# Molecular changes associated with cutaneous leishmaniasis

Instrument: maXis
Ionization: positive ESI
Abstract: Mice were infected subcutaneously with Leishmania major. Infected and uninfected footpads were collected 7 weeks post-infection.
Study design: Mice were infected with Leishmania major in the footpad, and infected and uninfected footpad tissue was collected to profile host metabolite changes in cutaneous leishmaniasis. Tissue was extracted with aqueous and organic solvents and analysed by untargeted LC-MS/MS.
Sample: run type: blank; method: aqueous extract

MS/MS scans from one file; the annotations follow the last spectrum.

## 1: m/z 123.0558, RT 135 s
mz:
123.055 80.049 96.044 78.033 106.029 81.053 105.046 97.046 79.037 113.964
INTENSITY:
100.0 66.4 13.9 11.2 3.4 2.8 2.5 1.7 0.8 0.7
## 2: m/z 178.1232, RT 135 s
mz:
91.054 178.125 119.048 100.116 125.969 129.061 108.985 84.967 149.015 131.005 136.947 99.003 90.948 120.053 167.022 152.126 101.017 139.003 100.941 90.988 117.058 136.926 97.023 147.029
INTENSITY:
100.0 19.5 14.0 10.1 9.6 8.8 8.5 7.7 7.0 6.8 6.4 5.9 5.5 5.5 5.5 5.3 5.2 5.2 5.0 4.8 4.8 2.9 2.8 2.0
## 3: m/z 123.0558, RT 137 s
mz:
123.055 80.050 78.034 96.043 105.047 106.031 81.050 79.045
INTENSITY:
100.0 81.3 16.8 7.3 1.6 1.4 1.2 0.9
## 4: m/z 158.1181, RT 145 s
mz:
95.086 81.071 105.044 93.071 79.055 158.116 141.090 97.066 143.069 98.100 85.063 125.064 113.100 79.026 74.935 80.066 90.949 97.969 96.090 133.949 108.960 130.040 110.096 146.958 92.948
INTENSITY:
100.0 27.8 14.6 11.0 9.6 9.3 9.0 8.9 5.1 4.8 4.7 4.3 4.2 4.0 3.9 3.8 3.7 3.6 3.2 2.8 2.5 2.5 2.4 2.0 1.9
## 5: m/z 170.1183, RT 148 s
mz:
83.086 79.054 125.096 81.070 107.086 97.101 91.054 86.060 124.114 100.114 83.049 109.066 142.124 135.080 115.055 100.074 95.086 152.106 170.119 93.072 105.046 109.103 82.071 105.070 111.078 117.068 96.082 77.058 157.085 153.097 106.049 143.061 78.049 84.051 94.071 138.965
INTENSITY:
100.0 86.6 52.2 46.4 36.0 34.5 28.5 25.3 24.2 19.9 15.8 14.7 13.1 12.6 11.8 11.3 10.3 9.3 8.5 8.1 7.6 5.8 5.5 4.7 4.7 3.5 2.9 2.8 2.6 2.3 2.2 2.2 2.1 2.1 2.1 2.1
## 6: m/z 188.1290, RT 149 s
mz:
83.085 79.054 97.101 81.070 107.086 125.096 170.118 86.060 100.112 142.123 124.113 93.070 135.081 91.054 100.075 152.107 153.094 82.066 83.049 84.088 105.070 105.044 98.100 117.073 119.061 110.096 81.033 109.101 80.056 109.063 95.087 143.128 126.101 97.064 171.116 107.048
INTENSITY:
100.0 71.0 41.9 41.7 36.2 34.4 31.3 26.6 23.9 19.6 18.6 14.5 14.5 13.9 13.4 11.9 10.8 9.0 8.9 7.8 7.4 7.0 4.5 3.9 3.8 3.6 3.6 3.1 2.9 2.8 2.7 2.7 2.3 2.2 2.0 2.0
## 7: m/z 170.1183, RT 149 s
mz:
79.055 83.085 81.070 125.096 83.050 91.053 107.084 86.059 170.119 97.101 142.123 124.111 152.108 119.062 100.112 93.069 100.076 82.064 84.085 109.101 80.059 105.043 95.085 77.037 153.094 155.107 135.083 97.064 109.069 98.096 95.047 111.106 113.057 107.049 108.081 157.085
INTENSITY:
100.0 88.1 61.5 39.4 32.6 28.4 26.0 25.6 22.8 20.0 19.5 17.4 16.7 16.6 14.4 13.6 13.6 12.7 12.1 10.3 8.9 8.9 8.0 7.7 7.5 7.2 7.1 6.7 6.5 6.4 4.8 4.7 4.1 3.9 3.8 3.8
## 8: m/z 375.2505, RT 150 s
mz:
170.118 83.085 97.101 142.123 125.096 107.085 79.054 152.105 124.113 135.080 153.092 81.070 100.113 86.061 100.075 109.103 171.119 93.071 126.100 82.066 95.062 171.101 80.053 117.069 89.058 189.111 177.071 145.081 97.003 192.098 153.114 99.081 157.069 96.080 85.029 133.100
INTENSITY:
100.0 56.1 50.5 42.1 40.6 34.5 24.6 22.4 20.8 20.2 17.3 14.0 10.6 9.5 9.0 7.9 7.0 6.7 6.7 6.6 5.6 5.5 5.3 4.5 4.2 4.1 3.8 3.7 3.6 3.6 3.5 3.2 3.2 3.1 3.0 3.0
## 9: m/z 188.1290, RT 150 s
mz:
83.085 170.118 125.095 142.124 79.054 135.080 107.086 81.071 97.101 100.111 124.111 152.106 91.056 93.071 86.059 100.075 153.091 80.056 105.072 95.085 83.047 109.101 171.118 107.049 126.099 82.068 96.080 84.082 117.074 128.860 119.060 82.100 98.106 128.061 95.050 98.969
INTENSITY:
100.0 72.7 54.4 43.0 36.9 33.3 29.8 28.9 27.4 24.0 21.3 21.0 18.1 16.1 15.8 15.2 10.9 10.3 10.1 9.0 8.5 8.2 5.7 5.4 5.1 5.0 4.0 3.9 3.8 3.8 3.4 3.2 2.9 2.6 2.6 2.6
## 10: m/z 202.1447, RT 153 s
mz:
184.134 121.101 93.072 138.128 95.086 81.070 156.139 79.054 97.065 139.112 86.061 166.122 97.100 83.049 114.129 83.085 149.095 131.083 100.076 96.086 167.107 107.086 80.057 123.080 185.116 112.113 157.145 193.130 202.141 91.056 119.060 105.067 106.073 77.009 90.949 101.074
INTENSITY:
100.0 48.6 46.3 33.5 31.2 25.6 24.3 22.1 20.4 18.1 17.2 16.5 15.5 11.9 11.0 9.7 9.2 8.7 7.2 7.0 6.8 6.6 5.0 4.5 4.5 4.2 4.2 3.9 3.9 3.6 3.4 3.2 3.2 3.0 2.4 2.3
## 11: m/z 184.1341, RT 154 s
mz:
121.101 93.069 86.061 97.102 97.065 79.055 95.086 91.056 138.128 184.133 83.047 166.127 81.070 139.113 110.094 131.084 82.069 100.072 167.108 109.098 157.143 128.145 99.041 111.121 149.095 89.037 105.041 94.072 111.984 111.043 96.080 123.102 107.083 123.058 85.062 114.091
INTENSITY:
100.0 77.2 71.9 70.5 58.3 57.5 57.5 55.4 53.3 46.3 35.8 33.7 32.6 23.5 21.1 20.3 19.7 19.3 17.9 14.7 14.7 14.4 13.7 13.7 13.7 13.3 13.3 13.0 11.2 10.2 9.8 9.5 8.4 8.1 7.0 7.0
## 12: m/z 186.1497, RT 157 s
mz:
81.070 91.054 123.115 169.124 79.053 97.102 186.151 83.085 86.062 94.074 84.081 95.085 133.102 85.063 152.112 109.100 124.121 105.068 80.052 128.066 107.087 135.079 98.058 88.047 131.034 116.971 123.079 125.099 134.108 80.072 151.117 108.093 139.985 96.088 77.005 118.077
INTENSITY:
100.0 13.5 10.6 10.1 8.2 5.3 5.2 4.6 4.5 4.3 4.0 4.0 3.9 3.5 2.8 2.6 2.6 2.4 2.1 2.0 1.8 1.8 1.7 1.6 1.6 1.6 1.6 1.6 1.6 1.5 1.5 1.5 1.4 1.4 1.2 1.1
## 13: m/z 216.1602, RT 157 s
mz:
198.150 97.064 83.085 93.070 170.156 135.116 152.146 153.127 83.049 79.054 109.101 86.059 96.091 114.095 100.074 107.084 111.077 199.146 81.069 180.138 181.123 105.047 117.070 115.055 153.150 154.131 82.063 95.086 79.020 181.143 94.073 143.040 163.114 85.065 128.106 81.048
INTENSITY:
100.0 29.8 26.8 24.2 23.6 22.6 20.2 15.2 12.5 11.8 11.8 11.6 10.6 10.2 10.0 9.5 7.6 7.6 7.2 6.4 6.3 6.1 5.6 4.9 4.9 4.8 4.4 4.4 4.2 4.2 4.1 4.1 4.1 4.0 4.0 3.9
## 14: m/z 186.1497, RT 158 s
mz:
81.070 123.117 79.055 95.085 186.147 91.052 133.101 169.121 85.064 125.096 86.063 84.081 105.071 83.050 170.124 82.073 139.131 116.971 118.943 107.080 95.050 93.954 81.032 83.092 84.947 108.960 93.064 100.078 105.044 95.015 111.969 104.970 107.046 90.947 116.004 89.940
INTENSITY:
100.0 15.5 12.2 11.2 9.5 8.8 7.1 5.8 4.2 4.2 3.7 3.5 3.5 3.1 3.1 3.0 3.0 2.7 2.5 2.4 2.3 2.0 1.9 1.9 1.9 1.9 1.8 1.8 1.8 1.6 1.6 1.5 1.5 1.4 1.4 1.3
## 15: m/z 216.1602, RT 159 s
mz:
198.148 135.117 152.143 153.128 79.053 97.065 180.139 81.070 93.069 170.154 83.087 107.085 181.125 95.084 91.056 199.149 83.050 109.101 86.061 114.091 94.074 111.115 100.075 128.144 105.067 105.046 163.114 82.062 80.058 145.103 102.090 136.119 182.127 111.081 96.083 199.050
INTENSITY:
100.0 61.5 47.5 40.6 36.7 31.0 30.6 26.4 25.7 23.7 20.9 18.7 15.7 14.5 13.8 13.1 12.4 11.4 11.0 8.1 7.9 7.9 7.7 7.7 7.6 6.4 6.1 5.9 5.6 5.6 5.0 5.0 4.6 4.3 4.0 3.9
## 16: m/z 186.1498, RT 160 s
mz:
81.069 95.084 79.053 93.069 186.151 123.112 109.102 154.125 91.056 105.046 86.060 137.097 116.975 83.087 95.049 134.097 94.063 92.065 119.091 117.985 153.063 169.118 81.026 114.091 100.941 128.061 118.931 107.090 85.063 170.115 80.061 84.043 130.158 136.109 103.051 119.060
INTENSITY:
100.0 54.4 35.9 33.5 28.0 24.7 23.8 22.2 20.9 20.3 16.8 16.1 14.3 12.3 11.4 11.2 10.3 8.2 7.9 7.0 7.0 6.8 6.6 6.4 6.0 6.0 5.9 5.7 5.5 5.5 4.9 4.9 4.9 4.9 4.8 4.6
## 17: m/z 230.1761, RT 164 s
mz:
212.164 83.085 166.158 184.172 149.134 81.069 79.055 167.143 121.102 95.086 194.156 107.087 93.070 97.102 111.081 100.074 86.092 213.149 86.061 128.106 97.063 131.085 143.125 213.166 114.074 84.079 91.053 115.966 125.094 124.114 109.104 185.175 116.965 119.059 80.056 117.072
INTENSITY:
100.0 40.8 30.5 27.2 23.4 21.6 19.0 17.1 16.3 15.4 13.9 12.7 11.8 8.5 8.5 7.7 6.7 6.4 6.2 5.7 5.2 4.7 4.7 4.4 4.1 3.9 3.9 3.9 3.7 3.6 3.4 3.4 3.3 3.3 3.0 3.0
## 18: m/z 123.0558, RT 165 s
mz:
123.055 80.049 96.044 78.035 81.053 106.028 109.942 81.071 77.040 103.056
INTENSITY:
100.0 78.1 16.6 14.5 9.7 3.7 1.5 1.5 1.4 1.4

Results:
1 (123.0558): C6H6N2O, seen as [M+H]+; assigned to Nicotinamide, NC(=O)c1cccnc1. (p = 0.91).
Peak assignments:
- 123.055 C6H7N2O+ precursor
- 106.029 C6H4NO+ (NH3 lost)
- 96.044 C5H6NO+ (HCN lost)
- 80.049 C5H6N+ (HNCO lost)
- 78.033 C5H4N+ (CH3NO lost)
Possible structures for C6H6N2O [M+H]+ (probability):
- Nicotinamide, NC(=O)c1cccnc1, p=91%
- other, p=9%
2 (178.1232): Composition C11H16NO+; not identified further. (p = 0.96).
Peak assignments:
- 119.048 C8H7O+ (C3H9N lost)
- 91.054 C7H7+ (C4H9NO lost)
3 (123.0558): C6H6N2O, seen as [M+H]+; assigned to Nicotinamide, NC(=O)c1cccnc1.
Peak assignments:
- 123.055 C6H7N2O+ precursor
- 96.043 C5H6NO+ (HCN lost)
- 80.050 C5H6N+ (HNCO lost)
- 78.034 C5H4N+ (CH3NO lost)
Possible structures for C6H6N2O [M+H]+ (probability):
- Nicotinamide, NC(=O)c1cccnc1, p=90%
- other, p=10%
4 (158.1181): Composition C8H16NO2+; not identified further. (p = 1.00).
Peak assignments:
- 141.090 C8H13O2+ (NH3 lost)
- 97.066 C6H9O+ (C2H7NO lost)
- 95.086 C7H11+ (CH5NO2 lost)
- 93.071 C7H9+ (CH7NO2 lost)
- 85.063 C5H9O+ (C3H7NO lost)
- 81.071 C6H9+ (C2H7NO2 lost)
- 79.055 C6H7+ (C2H9NO2 lost)
5 (170.1183): Composition C9H16NO2+; not identified further. (p = 1.00).
Peak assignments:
- 170.119 C9H16NO2+ precursor
- 152.106 C9H14NO+ (H2O lost)
- 142.124 C8H16NO+ (CO lost)
- 135.080 C9H11O+ (H2O + NH3 lost)
- 125.096 C8H13O+ (CH3NO lost)
- 124.114 C8H14N+ (CH2O2 lost)
- 109.103 C8H13+ (CH3NO2 lost)
- 109.066 C7H9O+ (C2H7NO lost)
- 107.086 C8H11+ (CH5NO2 lost)
- 105.070 C8H9+ (CH7NO2 lost)
- 100.074 C5H10NO+ (C4H6O lost)
- 97.101 C7H13+ (C2H3NO2 lost)
- 95.086 C7H11+ (C2H5NO2 lost)
- 93.072 C7H9+ (C2H7NO2 lost)
- 91.054 C7H7+ (C2H9NO2 lost)
- 86.060 C4H8NO+ (C5H8O lost)
- 83.086 C6H11+ (C3H5NO2 lost)
- 83.049 C5H7O+ (C4H9NO lost)
- 81.070 C6H9+ (C3H7NO2 lost)
- 79.054 C6H7+ (C3H9NO2 lost)
6 (188.1290): C9H18NO3+; most likely C9H17NO3 as [M+H]+. No structure assigned. (p = 0.97).
Peak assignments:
- 170.118 C9H16NO2+ (H2O lost)
- 152.107 C9H14NO+ (2 H2O lost)
- 142.123 C8H16NO+ (CH2O2 lost)
- 135.081 C9H11O+ (2 H2O + NH3 lost)
- 125.096 C8H13O+ (CH5NO2 lost)
- 124.113 C8H14N+ (CH2O2 + H2O lost)
- 107.086 C8H11+ (CH7NO3 lost)
- 105.070 C8H9+ (CH9NO3 lost)
- 100.112 C6H14N+ (C3H4O3 lost)
- 100.075 C5H10NO+ (C4H8O2 lost)
- 97.101 C7H13+ (C2H5NO3 lost)
- 93.070 C7H9+ (C2H9NO3 lost)
- 91.054 C7H7+ (C2H11NO3 lost)
- 86.060 C4H8NO+
- 83.085 C6H11+
- 83.049 C5H7O+
- 82.066 C5H8N+
- 81.070 C6H9+
- 79.054 C6H7+
Possible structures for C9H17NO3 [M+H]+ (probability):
- 9-amino-9-oxononanoic acid, NC(=O)CCCCCCCC(=O)O, p=20%
- other, p=80%
7 (170.1183): Composition C9H16NO2+; not identified further. (p = 1.00).
Peak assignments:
- 170.119 C9H16NO2+ precursor
- 152.108 C9H14NO+ (H2O lost)
- 142.123 C8H16NO+ (CO lost)
- 125.096 C8H13O+ (CH3NO lost)
- 124.111 C8H14N+ (CH2O2 lost)
- 109.101 C8H13+ (CH3NO2 lost)
- 100.112 C6H14N+ (C3H2O2 lost)
- 100.076 C5H10NO+ (C4H6O lost)
- 98.096 C6H12N+ (C3H4O2 lost)
- 97.101 C7H13+ (C2H3NO2 lost)
- 97.064 C6H9O+ (C3H7NO lost)
- 95.085 C7H11+ (C2H5NO2 lost)
- 93.069 C7H9+ (C2H7NO2 lost)
- 91.053 C7H7+ (C2H9NO2 lost)
- 86.059 C4H8NO+ (C5H8O lost)
- 83.085 C6H11+ (C3H5NO2 lost)
- 83.050 C5H7O+ (C4H9NO lost)
- 82.064 C5H8N+ (C4H8O2 lost)
- 81.070 C6H9+ (C3H7NO2 lost)
- 79.055 C6H7+ (C3H9NO2 lost)
- 77.037 C6H5+ (C3H11NO2 lost)
Possible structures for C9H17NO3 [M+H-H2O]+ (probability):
- 9-amino-9-oxononanoic acid, NC(=O)CCCCCCCC(=O)O, p=10%
- other, p=90%
8 (375.2505): Composition C18H35N2O6+; not identified further. Class: Fatty Acyls.
Peak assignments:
- 189.111 C9H17O4+
- 171.101 C9H15O3+
- 170.118 C9H16NO2+
- 153.092 C9H13O2+
- 152.105 C9H14NO+
- 142.123 C8H16NO+
- 135.080 C9H11O+
- 125.096 C8H13O+
- 124.113 C8H14N+
- 117.069 C9H9+
- 109.103 C8H13+
- 107.085 C8H11+
- 100.113 C6H14N+
- 100.075 C5H10NO+
- 97.101 C7H13+
- 95.062 C5H7N2+
- 93.071 C7H9+
- 86.061 C4H8NO+
- 83.085 C6H11+
- 82.066 C5H8N+
- 81.070 C6H9+
- 79.054 C6H7+
9 (188.1290): C9H18NO3+; most likely C9H17NO3 as [M+H]+. No structure assigned. (p = 0.94).
Peak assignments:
- 170.118 C9H16NO2+ (H2O lost)
- 153.091 C9H13O2+ (H2O + NH3 lost)
- 152.106 C9H14NO+ (2 H2O lost)
- 142.124 C8H16NO+ (CH2O2 lost)
- 135.080 C9H11O+ (2 H2O + NH3 lost)
- 125.095 C8H13O+ (CH5NO2 lost)
- 124.111 C8H14N+ (CH2O2 + H2O lost)
- 109.101 C8H13+ (CH5NO3 lost)
- 107.086 C8H11+ (CH7NO3 lost)
- 107.049 C7H7O+ (C2H11NO2 lost)
- 105.072 C8H9+ (CH9NO3 lost)
- 100.111 C6H14N+ (C3H4O3 lost)
- 100.075 C5H10NO+ (C4H8O2 lost)
- 97.101 C7H13+ (C2H5NO3 lost)
- 96.080 C6H10N+ (C3H8O3 lost)
- 95.085 C7H11+ (C2H7NO3 lost)
- 93.071 C7H9+ (C2H9NO3 lost)
- 91.056 C7H7+ (C2H11NO3 lost)
- 86.059 C4H8NO+
- 83.085 C6H11+
- 81.071 C6H9+
- 79.054 C6H7+
Possible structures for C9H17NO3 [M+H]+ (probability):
- 9-amino-9-oxononanoic acid, NC(=O)CCCCCCCC(=O)O, p=52%
- 8-amino-7-oxononanoic acid, CC(N)C(=O)CCCCCC(=O)O, p=7%
- 8-amino-2-methyl-8-oxooctanoic acid, CC(CCCCCC(N)=O)C(=O)O, p=5%
- other, p=36%
10 (202.1447): C10H20NO3+; most likely C10H19NO3 as [M+H]+. No structure assigned. Class: Fatty Acyls.
Peak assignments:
- 185.116 C10H17O3+ (NH3 lost)
- 184.134 C10H18NO2+ (H2O lost)
- 167.107 C10H15O2+ (H2O + NH3 lost)
- 166.122 C10H16NO+ (2 H2O lost)
- 156.139 C9H18NO+ (CH2O2 lost)
- 149.095 C10H13O+ (2 H2O + NH3 lost)
- 139.112 C9H15O+ (CH5NO2 lost)
- 138.128 C9H16N+ (CH2O2 + H2O lost)
- 123.080 C8H11O+ (C2H9NO2 lost)
- 121.101 C9H13+ (CH7NO3 lost)
- 114.129 C7H16N+ (C3H4O3 lost)
- 112.113 C7H14N+ (C3H6O3 lost)
- 107.086 C8H11+ (C2H9NO3 lost)
- 100.076 C5H10NO+
- 97.100 C7H13+
- 97.065 C6H9O+
- 95.086 C7H11+
- 93.072 C7H9+
- 86.061 C4H8NO+
- 83.085 C6H11+
- 83.049 C5H7O+
- 81.070 C6H9+
- 79.054 C6H7+
Possible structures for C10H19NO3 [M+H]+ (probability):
- 10-amino-10-oxodecanoic acid, NC(=O)CCCCCCCCC(=O)O, p=40%
- other, p=60%
11 (184.1341): Composition C10H18NO2+; not identified further.
Peak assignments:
- 184.133 C10H18NO2+ precursor
- 167.108 C10H15O2+ (NH3 lost)
- 149.095 C10H13O+ (H2O + NH3 lost)
- 139.113 C9H15O+ (CH3NO lost)
- 138.128 C9H16N+ (CH2O2 lost)
- 128.145 C8H18N+ (C2O2 lost)
- 121.101 C9H13+ (CH5NO2 lost)
- 114.091 C6H12NO+ (C4H6O lost)
- 111.043 C6H7O2+ (C4H11N lost)
- 97.102 C7H13+ (C3H5NO2 lost)
- 97.065 C6H9O+ (C4H9NO lost)
- 96.080 C6H10N+ (C4H8O2 lost)
- 95.086 C7H11+ (C3H7NO2 lost)
- 93.069 C7H9+ (C3H9NO2 lost)
- 91.056 C7H7+ (C3H11NO2 lost)
- 89.037 C7H5+ (C3H13NO2 lost)
- 86.061 C4H8NO+ (C6H10O lost)
- 81.070 C6H9+
- 79.055 C6H7+
Possible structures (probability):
- azacycloundecane-2,11-dione, O=C1CCCCCCCCC(=O)N1 as [M+H]+, p=8%
- 10-amino-10-oxodecanoic acid, NC(=O)CCCCCCCCC(=O)O as [M+H-H2O]+, p=5%
- other, p=87%
12 (186.1497): Composition C10H20NO2+; not identified further. (p = 1.00).
Peak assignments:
- 186.151 C10H20NO2+ precursor
- 169.124 C10H17O2+ (NH3 lost)
- 97.102 C7H13+ (C3H7NO2 lost)
- 91.054 C7H7+ (C3H13NO2 lost)
- 86.062 C4H8NO+
- 84.081 C5H10N+
- 83.085 C6H11+
- 81.070 C6H9+
- 79.053 C6H7+
13 (216.1602): C11H22NO3+; most likely C11H21NO3 as [M+H]+. No structure assigned.
Peak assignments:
- 198.150 C11H20NO2+ (H2O lost)
- 181.123 C11H17O2+ (H2O + NH3 lost)
- 180.138 C11H18NO+ (2 H2O lost)
- 170.156 C10H20NO+ (CH2O2 lost)
- 153.127 C10H17O+ (CH5NO2 lost)
- 152.146 C10H18N+ (CH2O2 + H2O lost)
- 135.116 C10H15+ (CH7NO3 lost)
- 117.070 C9H9+ (C2H13NO3 lost)
- 115.055 C9H7+
- 109.101 C8H13+
- 107.084 C8H11+
- 100.074 C5H10NO+
- 97.064 C6H9O+
- 95.086 C7H11+
- 93.070 C7H9+
- 86.059 C4H8NO+
- 83.085 C6H11+
- 83.049 C5H7O+
- 81.069 C6H9+
- 79.054 C6H7+
- 79.020 C5H3O+
Possible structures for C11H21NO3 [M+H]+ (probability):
- 11-amino-11-oxoundecanoic acid, NC(=O)CCCCCCCCCC(=O)O (in silico), p=13%
- other, p=87%
14 (186.1497): Composition C10H20NO2+; not identified further.
Peak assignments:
- 186.147 C10H20NO2+ precursor
- 169.121 C10H17O2+ (NH3 lost)
- 133.101 C10H13+ (2 H2O + NH3 lost)
- 125.096 C8H13O+ (C2H7NO lost)
- 123.117 C9H15+ (CH5NO2 lost)
- 95.085 C7H11+ (C3H9NO2 lost)
- 85.064 C5H9O+
- 81.070 C6H9+
- 79.055 C6H7+
Possible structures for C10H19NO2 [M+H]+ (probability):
- Atagabalin, CC1CC(CN)(CC(=O)O)CC1C, p=26%
- other, p=74%
15 (216.1602): C11H22NO3+; most likely C11H21NO3 as [M+H]+. No structure assigned. (p = 0.96).
Peak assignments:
- 198.148 C11H20NO2+ (H2O lost)
- 180.139 C11H18NO+ (2 H2O lost)
- 170.154 C10H20NO+ (CH2O2 lost)
- 163.114 C11H15O+ (2 H2O + NH3 lost)
- 153.128 C10H17O+ (CH5NO2 lost)
- 152.143 C10H18N+ (CH2O2 + H2O lost)
- 135.117 C10H15+ (CH7NO3 lost)
- 128.144 C8H18N+ (C3H4O3 lost)
- 114.091 C6H12NO+
- 111.115 C8H15+
- 111.081 C7H11O+
- 109.101 C8H13+
- 107.085 C8H11+
- 102.090 C5H12NO+
- 100.075 C5H10NO+
- 97.065 C6H9O+
- 96.083 C6H10N+
- 95.084 C7H11+
- 93.069 C7H9+
- 91.056 C7H7+
- 86.061 C4H8NO+
- 83.087 C6H11+
- 83.050 C5H7O+
- 81.070 C6H9+
- 79.053 C6H7+
Possible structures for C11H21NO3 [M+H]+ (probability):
- 11-amino-11-oxoundecanoic acid, NC(=O)CCCCCCCCCC(=O)O (in silico), p=19%
- 11-amino-2-oxoundecanoic acid, NCCCCCCCCCC(=O)C(=O)O, p=3%
- other, p=78%
16 (186.1498): C10H20NO2+; most likely C10H19NO2 as [M+H]+. No structure assigned. (p = 0.93).
Peak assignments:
- 186.151 C10H20NO2+ precursor
- 137.097 C9H13O+ (CH7NO lost)
- 134.097 C9H12N+ (CH8O2 lost)
- 130.158 C8H20N+ (C2O2 lost)
- 114.091 C6H12NO+ (C4H8O lost)
- 109.102 C8H13+ (C2H7NO2 lost)
- 95.084 C7H11+ (C3H9NO2 lost)
- 95.049 C6H7O+ (C4H13NO lost)
- 93.069 C7H9+ (C3H11NO2 lost)
- 91.056 C7H7+ (C3H13NO2 lost)
- 86.060 C4H8NO+
- 85.063 C5H9O+
- 83.087 C6H11+
- 81.069 C6H9+
- 79.053 C6H7+
Possible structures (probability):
- Atagabalin, CC1CC(CN)(CC(=O)O)CC1C as [M+H]+, p=32%
- 2-[1-(2-aminoethyl)cyclohexyl]acetic acid, NCCC1(CC(=O)O)CCCCC1 as [M+H]+, p=8%
- UNII-X12NB2ST6R, CCC=CCCC1CCC(=O)O1 as [M+NH4]+, p=3%
- other, p=57%
17 (230.1761): C12H24NO3+; most likely C12H23NO3 as [M+H]+. No structure assigned. (p = 0.95).
Peak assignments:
- 213.149 C12H21O3+ (NH3 lost)
- 212.164 C12H22NO2+ (H2O lost)
- 194.156 C12H20NO+ (2 H2O lost)
- 184.172 C11H22NO+ (CH2O2 lost)
- 167.143 C11H19O+ (CH5NO2 lost)
- 166.158 C11H20N+ (CH2O2 + H2O lost)
- 149.134 C11H17+ (CH7NO3 lost)
- 131.085 C10H11+ (C2H13NO3 lost)
- 128.106 C7H14NO+
- 121.102 C9H13+
- 111.081 C7H11O+
- 107.087 C8H11+
- 97.102 C7H13+
- 97.063 C6H9O+
- 95.086 C7H11+
- 93.070 C7H9+
- 86.061 C4H8NO+
- 83.085 C6H11+
- 81.069 C6H9+
- 79.055 C6H7+
Possible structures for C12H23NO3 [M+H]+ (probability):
- 12-amino-12-oxododecanoic acid, NC(=O)CCCCCCCCCCC(=O)O (in silico), p=21%
- other, p=79%
18 (123.0558): C6H6N2O, seen as [M+H]+; assigned to Nicotinamide, NC(=O)c1cccnc1. (p = 0.90).
Peak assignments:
- 123.055 C6H7N2O+ precursor
- 106.028 C6H4NO+ (NH3 lost)
- 96.044 C5H6NO+ (HCN lost)
- 80.049 C5H6N+ (HNCO lost)
- 78.035 C5H4N+ (CH3NO lost)
Possible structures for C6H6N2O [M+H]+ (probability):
- Nicotinamide, NC(=O)c1cccnc1, p=90%
- other, p=10%
